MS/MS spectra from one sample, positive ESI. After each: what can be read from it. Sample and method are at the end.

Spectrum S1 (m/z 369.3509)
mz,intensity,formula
95.0857,10,C7H11+
109.1013,11,C8H13+
123.1169,6,C9H15+
135.1169,15,C10H15+
147.1170,20,C11H15+
149.1326,8,C11H17+
161.1326,20,C12H17+
163.1482,5,C12H19+
175.1481,9,C13H19+ (C14H26 lost)
189.1636,7,C14H21+ (C13H24 lost)
203.1791,6,C15H23+ (C12H22 lost)
215.1795,8,C16H23+ (C11H22 lost)
233.2263,5,C17H29+ (C10H16 lost)
243.2111,8,C18H27+ (C9H18 lost)
257.2264,6,C19H29+ (C8H16 lost)
259.2419,8,C19H31+ (C8H14 lost)
287.2737,6,C21H35+ (C6H10 lost)
369.3524,100,C27H45+ (precursor)
Identity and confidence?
The ion is C27H45+. Class: Steroids and steroid derivatives. Confidence 1.00. Observed at 4307 s.

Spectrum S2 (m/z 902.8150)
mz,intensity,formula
93.0701,19,C7H9+
95.0856,59,C7H11+
97.1012,23,C7H13+
107.0856,21,C8H11+
109.1013,45,C8H13+
121.1011,33,C9H13+
123.1168,29,C9H15+
135.1166,25,C10H15+
271.2415,18,C20H31+
313.2737,25,C19H37O3+
341.3047,33,C21H41O3+
551.5037,28,C35H67O4+
577.5192,20,C37H69O4+
579.5339,100,C37H71O4+
601.5180,95,C39H69O4+
603.5342,69,C39H71O4+
605.5494,55,C39H73O4+
629.5496,93,C41H73O4+
Which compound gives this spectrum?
Lipid: TG 54:3 (C57H104O6, [M+NH4]+). Observed at 4313 s.

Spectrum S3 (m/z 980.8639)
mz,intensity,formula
93.0701,36,C7H9+
95.0857,87,C7H11+
97.1014,30,C7H13+
107.0857,32,C8H11+
109.1014,67,C8H13+
121.1013,58,C9H13+
123.1171,32,C9H15+
133.1013,21,C10H13+
135.1170,47,C10H15+
149.1326,24,C11H17+
265.2527,30,C18H33O+
317.2838,20,C22H37O+
339.2892,19,C21H39O3+
601.5187,19,C39H69O4+
629.5508,94,C41H73O4+
655.5670,97,C43H75O4+
681.5821,100,C45H77O4+
683.5975,31,C45H79O4+
What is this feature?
Level 3: TG 60:6 | C63H110O6 | [M+NH4]+. Observed at 4314 s.

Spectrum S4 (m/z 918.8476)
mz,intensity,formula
95.0856,40,C7H11+
97.1013,28,C7H13+
109.1013,32,C8H13+
121.1012,18,C9H13+
123.1168,22,C9H15+
135.1169,15,C10H15+
265.2529,18,C18H33O+
549.4865,16,C35H65O4+
577.5170,21,C37H69O4+
591.5352,35,C38H71O4+
603.5362,13,C39H71O4+
605.5508,48,C39H73O4+
617.5502,51,C40H73O4+
619.5658,100,C40H75O4+
631.5662,21,C41H75O4+
645.5807,34,C42H77O4+
899.9770,12,
900.9827,13,
Best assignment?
[M+NH4]+ of TG 55:2, C58H108O6 (rule-based lipid annotation). Observed at 4349 s.

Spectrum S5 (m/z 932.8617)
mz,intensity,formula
95.0857,31,C7H11+
97.1013,19,C7H13+
109.1013,21,C8H13+
111.1170,10,C8H15+
121.1012,10,C9H13+
123.1170,13,C9H15+
135.1169,11,C10H15+
137.1325,7,C10H17+
265.2527,17,C18H33O+
293.2839,13,C20H37O+
321.3152,11,C22H41O+
549.4882,16,C35H65O4+
577.5191,56,C37H69O4+
605.5499,71,C39H73O4+
631.5657,42,C41H75O4+
633.5814,100,C41H77O4+
659.5975,60,C43H79O4+
687.6279,12,C45H83O4+
What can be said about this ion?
triacylglycerol; TG 56:2; C59H110O6; [M+NH4]+. Only the total of carbons and double bonds is known. Observed at 4359 s.

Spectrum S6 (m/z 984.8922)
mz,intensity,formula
93.0701,21,C7H9+
95.0857,100,C7H11+
97.1014,44,C7H13+
107.0857,19,C8H11+
109.1014,65,C8H13+
111.1170,18,C8H15+
121.1013,44,C9H13+
123.1170,32,C9H15+
135.1170,37,C10H15+
137.1326,13,C10H17+
149.1326,19,C11H17+
151.1483,10,C11H19+
163.1482,9,C12H19+
247.2422,8,C18H31+
265.2528,19,C18H33O+
601.5189,8,C39H69O4+
603.5364,10,C39H71O4+
685.6127,26,C45H81O4+
Best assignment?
Level 3: TG 60:4 | C63H114O6 | [M+NH4]+. Observed at 4370 s.

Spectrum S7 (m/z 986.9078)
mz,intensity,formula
95.0857,22,C7H11+
97.1013,14,C7H13+
109.1013,16,C8H13+
111.1170,8,C8H15+
121.1013,11,C9H13+
123.1170,9,C9H15+
135.1170,10,C10H15+
149.1325,6,C11H17+
247.2418,6,C18H31+
265.2527,21,C18H33O+
339.2898,4,C21H39O3+
349.3465,11,C24H45O+
575.5033,5,C37H67O4+
603.5352,52,C39H71O4+
631.5665,14,C41H75O4+
659.5977,16,C43H79O4+
687.6287,100,C45H83O4+
715.6598,7,C47H87O4+
What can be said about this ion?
[M+NH4]+ of TG 60:3, C63H116O6 (rule-based lipid annotation). Observed at 4394 s.

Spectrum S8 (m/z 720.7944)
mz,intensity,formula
184.0734,4,
272.2951,21,C17H38NO+
282.3151,2,C19H40N+
300.3263,21,C19H42NO+
310.3471,5,C21H44N+
314.3424,1,
338.3784,6,C23H48N+
340.3939,5,C23H50N+
352.3940,3,C24H50N+
356.3891,8,C23H50NO+
380.4253,4,C26H54N+
384.4188,1,
408.4566,3,C28H58N+
632.7049,1,
676.7666,1,
702.7855,6,C49H100N+ (H2O lost)
703.7897,1,
720.7968,100,C49H102NO+ (precursor)
Best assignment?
Likely formula C49H101NO ([M+H]+, ion C49H102NO+). Confidence 0.74. Observed at 4548 s.

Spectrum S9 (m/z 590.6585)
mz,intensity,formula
97.1014,1,C7H13+
111.1169,1,C8H15+
284.3315,14,C19H42N+
296.3315,1,C20H42N+
340.3940,6,C23H50N+
352.3938,1,C24H50N+
590.6601,100,C41H84N+ (precursor)
What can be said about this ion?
The ion is C41H84N+. Class: Organonitrogen compounds. Confidence 0.94. Observed at 4566 s.
Candidates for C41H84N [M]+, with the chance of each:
[(Z)-docos-13-enyl]-heptadecyl-dimethylazanium, CCCCCCCCC=CCCCCCCCCCCCC[N+](C)(C)CCCCCCCCCCCCCCCCC, p=0.20
something else, p=0.80

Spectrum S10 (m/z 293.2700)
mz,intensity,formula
98.0965,33,C6H12N+ (C11H21N3 lost)
124.1121,73,C8H14N+ (C9H19N3 lost)
138.1279,90,C9H16N+ (C8H17N3 lost)
139.1231,13,C8H15N2+ (C9H18N2 lost)
140.1069,8,
140.1435,26,C9H18N+ (C8H15N3 lost)
141.1386,11,C8H17N2+ (C9H16N2 lost)
153.1387,62,C9H17N2+ (C8H16N2 lost)
164.1435,100,C11H18N+ (C6H15N3 lost)
178.1590,53,C12H20N+ (C5H13N3 lost)
179.1541,18,C11H19N2+ (C6H14N2 lost)
181.1694,12,C11H21N2+ (C6H12N2 lost)
193.1696,13,C12H21N2+ (C5H12N2 lost)
221.2010,47,C14H25N2+ (C3H8N2 lost)
233.2017,9,C15H25N2+ (C2H8N2 lost)
236.2128,87,C14H26N3+ (C3H7N lost)
250.2280,40,C15H28N3+ (C2H5N lost)
276.2439,22,C17H30N3+ (NH3 lost)
Annotation?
Likely formula C17H32N4 ([M+H]+, ion C17H33N4+). Confidence 0.94. Observed at 5059 s.

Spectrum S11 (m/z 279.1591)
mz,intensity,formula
149.0579,16,
167.2029,2,
205.1233,100,C13H17O2+ (C3H6O2 lost)
205.7572,10,
Which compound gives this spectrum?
The ion is C16H23O4+. Confidence 0.92. Observed at 5065 s.

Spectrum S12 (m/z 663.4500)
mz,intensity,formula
439.2042,4,
495.2657,59,C30H40O4P+ (C12H24 lost)
551.3287,100,C34H48O4P+ (C8H16 lost)
607.3911,65,C38H56O4P+ (C4H8 lost)
663.4542,16,C42H64O4P+ (precursor)
Annotation?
Tris(2,4-di-tert-butylphenyl)phosphate, CC(C)(C)c1ccc(OP(=O)(Oc2ccc(C(C)(C)C)cc2C(C)(C)C)Oc2ccc(C(C)(C)C)cc2C(C)(C)C)c(C(C)(C)C)c1 or a close isomer (C42H63O4P, [M+H]+). Class: Organic phosphoric acids and derivatives. Confidence 0.94. Observed at 5156 s.
Candidates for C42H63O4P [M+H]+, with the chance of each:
Tris(2,4-di-tert-butylphenyl)phosphate, CC(C)(C)c1ccc(OP(=O)(Oc2ccc(C(C)(C)C)cc2C(C)(C)C)Oc2ccc(C(C)(C)C)cc2C(C)(C)C)c(C(C)(C)C)c1, p=0.47
something else, p=0.53

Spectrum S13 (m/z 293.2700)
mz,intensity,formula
98.0966,40,C6H12N+ (C11H21N3 lost)
109.1014,11,C8H13+ (C9H20N4 lost)
124.1121,68,C8H14N+ (C9H19N3 lost)
138.1278,86,C9H16N+ (C8H17N3 lost)
139.1230,19,C8H15N2+ (C9H18N2 lost)
140.1073,11,
140.1435,22,C9H18N+ (C8H15N3 lost)
141.1393,9,C8H17N2+ (C9H16N2 lost)
153.1386,73,C9H17N2+ (C8H16N2 lost)
164.1434,100,C11H18N+ (C6H15N3 lost)
178.1590,47,C12H20N+ (C5H13N3 lost)
179.1543,20,C11H19N2+ (C6H14N2 lost)
181.1691,13,C11H21N2+ (C6H12N2 lost)
193.1699,22,C12H21N2+ (C5H12N2 lost)
221.2009,19,C14H25N2+ (C3H8N2 lost)
233.2018,14,C15H25N2+ (C2H8N2 lost)
236.2128,48,C14H26N3+ (C3H7N lost)
250.2282,16,C15H28N3+ (C2H5N lost)
Best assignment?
Likely formula C17H32N4 ([M+H]+, ion C17H33N4+). Confidence 0.94. Observed at 5246 s.

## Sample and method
Species: Homo sapiens
Mass spectrometer: LTQ Orbitrap Velos
Method: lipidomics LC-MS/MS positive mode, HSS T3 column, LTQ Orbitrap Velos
Time: 12 h
Treatment: icMERS-CoV infection
Material: primary human airway epithelial cells
Project: Primary human airway epithelial cells lipidome response to an icMERS coronavirus MHAE003
